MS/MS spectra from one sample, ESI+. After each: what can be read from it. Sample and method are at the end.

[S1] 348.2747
peakList = [(60.0453,100,"C2H6NO+"),(348.2744,88,"C18H38NO5+ (precursor)"),(330.2638,32,"C18H36NO4+ (H2O lost)"),(81.0706,12,"C6H9+"),(67.0551,11,"C5H7+"),(312.2532,10,"C18H34NO3+ (2 H2O lost)"),(84.0815,10,"C5H10N+"),(70.0660,9,"C4H8N+"),(93.0704,9,"C7H9+"),(79.0550,9,"C6H7+"),(95.0862,9,"C7H11+"),(91.0549,8,"C7H7+"),(107.0860,6,"C8H11+"),(294.2427,6,"C18H32NO2+ (3 H2O lost)"),(105.0703,5,"C8H9+"),(72.0816,5,"C4H10N+"),(121.1015,5,"C9H13+"),(97.0653,5,"C6H9O+")]
Which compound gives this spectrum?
Ion C18H38NO5+, likely [M+H]+ of C18H37NO5; structure open. (p = 0.97). Energy setting: 27.5.

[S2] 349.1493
peakList = [(83.0862,100,"C6H11+"),(111.0445,82,"C6H7O2+"),(175.0965,44,"C8H15O4+"),(55.0551,39,"C4H7+"),(111.0808,30,"C7H11O+"),(331.1393,26,"C15H23O8+ (H2O lost)"),(69.0707,25,"C5H9+"),(303.1441,25,"C14H23O7+ (CH2O2 lost)"),(157.0860,22,"C8H13O3+"),(97.0290,21,"C5H5O2+"),(175.0604,18,"C7H11O5+"),(129.0549,16,"C6H9O3+"),(69.0343,16,"C4H5O+"),(84.0815,8),(125.0235,8,"C6H5O3+"),(93.0703,7,"C7H9+"),(70.0660,7),(55.0187,7,"C3H3O+")]
What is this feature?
Ion C15H25O9+, likely [M+H]+ of C15H24O9; structure open. (p = 0.98). Energy setting: 27.5.
Ranked candidates for C15H24O9 [M+H]+: O=C(O)CCCCCCC(=O)OC1CC(O)(C(=O)O)CC(O)C1O (in silico) 0.10; something else 0.90

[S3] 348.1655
peakList = [(151.0755,100,"C9H11O2+"),(85.0291,22,"C4H5O2+"),(91.0549,13,"C7H7+"),(119.0495,13,"C8H7O+"),(169.0862,11,"C9H13O3+"),(70.0660,6),(97.0291,6,"C5H5O2+"),(69.0343,5,"C4H5O+"),(145.0497,5,"C6H9O4+"),(86.0971,4),(84.0815,4),(72.0817,4)]
Identity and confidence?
The ion is C15H26NO8+. (p = 1.00). Energy setting: 27.5.

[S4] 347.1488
peakList = [(137.0598,100,"C8H9O2+"),(329.1383,75,"C19H21O5+ (H2O lost)"),(151.0392,55,"C8H7O3+"),(131.0493,41,"C9H7O+"),(311.1277,27,"C19H19O4+ (2 H2O lost)"),(205.0860,25,"C12H13O3+"),(103.0547,23,"C8H7+"),(145.0650,19,"C10H9O+"),(219.0805,18,"C16H11O+"),(279.1019,18,"C18H15O3+ (CH8O3 lost)"),(153.0547,16,"C8H9O3+"),(247.0758,14,"C17H11O2+"),(259.0967,14,"C15H15O4+ (C4H8O2 lost)"),(97.0653,14,"C6H9O+"),(117.0702,12,"C9H9+"),(163.0755,10,"C10H11O2+"),(125.0600,10,"C7H9O2+"),(163.0390,9,"C9H7O3+")]
Annotation?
The ion is C19H23O6+. (p = 1.00). Energy setting: 27.5.

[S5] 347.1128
peakList = [(347.1128,100,"C18H19O7+ (precursor)"),(149.0235,53,"C8H5O3+"),(181.0496,41,"C9H9O4+"),(163.0756,28,"C10H11O2+"),(191.0702,23,"C11H11O3+"),(151.0757,22,"C9H11O2+"),(136.0522,20,"C8H8O2+•"),(135.0807,16,"C9H11O+"),(105.0703,14,"C8H9+"),(121.0289,14,"C7H5O2+"),(209.0445,13,"C10H9O5+"),(103.0549,10,"C8H7+"),(153.0548,7,"C8H9O3+"),(319.1183,7,"C17H19O6+ (CO lost)"),(329.1013,7),(121.0652,7,"C8H9O+"),(91.0549,6,"C7H7+"),(183.0289,6,"C8H7O5+")]
Which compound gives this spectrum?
Ion C18H19O7+, likely [M+H]+ of C18H18O7; structure open. Likely class: Isoflavonoids. (p = 0.96). Energy setting: 27.5.

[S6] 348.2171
peakList = [(348.2174,100,"C20H30NO4+ (precursor)"),(164.0708,43,"C9H10NO2+"),(175.0756,28,"C11H11O2+"),(149.0599,14,"C9H9O2+"),(161.0599,13,"C10H9O2+"),(136.0620,12),(129.0702,7,"C10H9+"),(131.0492,6,"C9H7O+"),(313.1802,6,"C20H25O3+ (H2O + NH3 lost)"),(123.0446,6,"C7H7O2+"),(173.0599,6,"C11H9O2+"),(137.0599,5,"C8H9O2+"),(81.0706,5,"C6H9+"),(157.0650,5,"C11H9O+"),(67.0551,5,"C5H7+"),(147.0442,5,"C9H7O2+"),(91.0548,5,"C7H7+"),(105.0705,5,"C8H9+")]
Which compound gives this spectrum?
The ion is C20H30NO4+. (p = 0.98). Energy setting: 27.5.

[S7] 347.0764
peakList = [(347.0763,100,"C17H15O8+ (precursor)"),(300.0266,30,"C15H8O7+•"),(168.0055,18,"C7H4O5+•"),(315.0499,15,"C16H11O7+ (CH4O lost)"),(183.0290,10,"C8H7O5+"),(287.0549,8,"C15H11O6+ (C2H4O2 lost)"),(186.0160,8,"C7H6O6+•"),(164.0469,7,"C9H8O3+•"),(332.0531,7,"C16H12O8+•"),(244.0365,5,"C13H8O5+•"),(314.0424,5,"C16H10O7+•"),(153.0184,4,"C7H5O4+"),(137.0598,4,"C8H9O2+"),(147.0442,4,"C9H7O2+"),(255.0289,4),(68.9979,3,"C3HO2+"),(151.0393,3,"C8H7O3+"),(112.0158,3)]
Identity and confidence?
The ion is C17H15O8+. (p = 1.00). Energy setting: 27.5.

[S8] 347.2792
peakList = [(279.2320,100,"C18H31O2+ (CH8O3 lost)"),(81.0706,82,"C6H9+"),(95.0861,71,"C7H11+"),(67.0551,62,"C5H7+"),(109.1016,41,"C8H13+"),(93.0705,27,"C7H9+"),(69.0708,25,"C5H9+"),(261.2213,23,"C18H29O+ (CH10O4 lost)"),(79.0550,21,"C6H7+"),(121.1014,19,"C9H13+"),(123.1172,18,"C9H15+"),(55.0552,18,"C4H7+"),(107.0859,15,"C8H11+"),(135.1174,11,"C10H15+"),(297.2430,11,"C18H33O3+ (CH6O2 lost)"),(83.0863,11,"C6H11+"),(133.1016,10,"C10H13+"),(145.1013,10,"C11H13+")]
Annotation?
Ion C19H39O5+, likely [M+H]+ of C19H38O5; structure open. (p = 0.97). Energy setting: 27.5.
Ranked candidates for C19H38O5 [M+H]+: methyl 9,10,18-trihydroxyoctadecanoate, COC(=O)CCCCCCCC(O)C(O)CCCCCCCCO 0.04; 9,18-dihydroxy-10-methoxyoctadecanoic acid, COC(CCCCCCCCO)C(O)CCCCCCCC(=O)O 0.04; 10,18-dihydroxy-9-methoxyoctadecanoic acid, COC(CCCCCCCC(=O)O)C(O)CCCCCCCCO 0.04; something else 0.88

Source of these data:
Study organism: Bassia scoparia
MS platform: Q Exactive
Dataset: Reference metabolome of Bassia scoparia, several tissues, redundant spectra removed
